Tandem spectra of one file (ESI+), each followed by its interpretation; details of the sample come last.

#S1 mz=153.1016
82.064 | 25 <C5H8N+ (C3H5NO lost)>; 94.063 | 15; 95.059 | 27 <C5H7N2+ (C3H6O lost)>; 108.082 | 27 <C7H10N+ (CH3NO lost)>; 111.090 | 27 <C6H11N2+ (C2H2O lost)>; 117.056 | 27
119.057 | 30; 122.082 | 22; 123.091 | 402 <C7H11N2+ (CH2O lost)>; 125.071 | 14; 134.085 | 25; 135.090 | 365 <C8H11N2+ (H2O lost)>
136.094 | 22; 153.101 | 999 <precursor>
Annotation: Ion C8H13N2O+, likely [M+H]+ of C8H12N2O; structure open. It comes off at 1.8 min.

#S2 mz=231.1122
115.052 | 65; 116.073 | 32; 117.054 | 44; 118.059 | 57; 120.081 | 36; 130.066 | 198 <C9H8N+>
143.072 | 195; 144.078 | 125; 145.070 | 36; 146.061 | 155 <C9H8NO+ (C4H7NO lost)>; 154.067 | 37; 156.079 | 150 <C11H10N+ (C2H5NO2 lost)>
157.088 | 130; 158.063 | 59; 158.096 | 999 <C11H12N+ (C2H3NO2 lost)>; 159.105 | 74; 166.067 | 35; 167.074 | 87
168.056 | 57; 168.079 | 223 <C12H10N+ (CH5NO2 lost)>; 169.087 | 80; 170.063 | 46; 188.072 | 233 <C11H10NO2+ (C2H5N lost)>; 196.074 | 49 <C13H10NO+ (H2O + NH3 lost)>
206.072 | 47; 209.139 | 63; 214.084 | 328 <C13H12NO2+ (NH3 lost)>; 231.114 | 284 <precursor>
Annotation: Tentative: Tetrahydroharman-3-carboxylic acid (C13H14N2O2, [M+H]+), CC1NC(C(=O)O)Cc2c1[nH]c1ccccc21, or a close isomer. It comes off at 1.8 min.

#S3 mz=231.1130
84.044 | 40; 84.079 | 69; 110.072 | 37; 115.054 | 51 <C9H7+>; 117.057 | 30; 118.065 | 30 <C8H8N+>
120.077 | 40; 130.063 | 145 <C9H8N+>; 131.068 | 54; 143.074 | 182; 144.079 | 40; 146.059 | 40 <C9H8NO+ (C4H7NO lost)>
154.060 | 40; 156.081 | 79 <C11H10N+ (C2H5NO2 lost)>; 157.088 | 67; 158.097 | 999 <C11H12N+ (C2H3NO2 lost)>; 159.100 | 104; 167.072 | 121
168.081 | 142 <C12H10N+ (CH5NO2 lost)>; 169.075 | 36; 170.095 | 25 <C12H12N+ (CH3NO2 lost)>; 185.108 | 30 <C12H13N2+ (CH2O2 lost)>; 186.096 | 31; 188.070 | 174 <C11H10NO2+ (C2H5N lost)>
212.068 | 28; 214.087 | 211 <C13H12NO2+ (NH3 lost)>; 215.093 | 81; 231.114 | 270 <precursor>
Annotation: Formula C13H14N2O2, ion [M+H]+. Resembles Tetrahydroharman-3-carboxylic acid (CC1NC(C(=O)O)Cc2c1[nH]c1ccccc21) but not peak for peak; possibly an isomer. It comes off at 1.8 min.

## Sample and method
Organism: Klebsiella pneumoniae
Acquired on: maXis 4G
Medium: tryptic soy broth
Extract: solid-phase extraction, methanol eluate
Material: culture supernatant
Data set: AMG Bloom Attack
Repository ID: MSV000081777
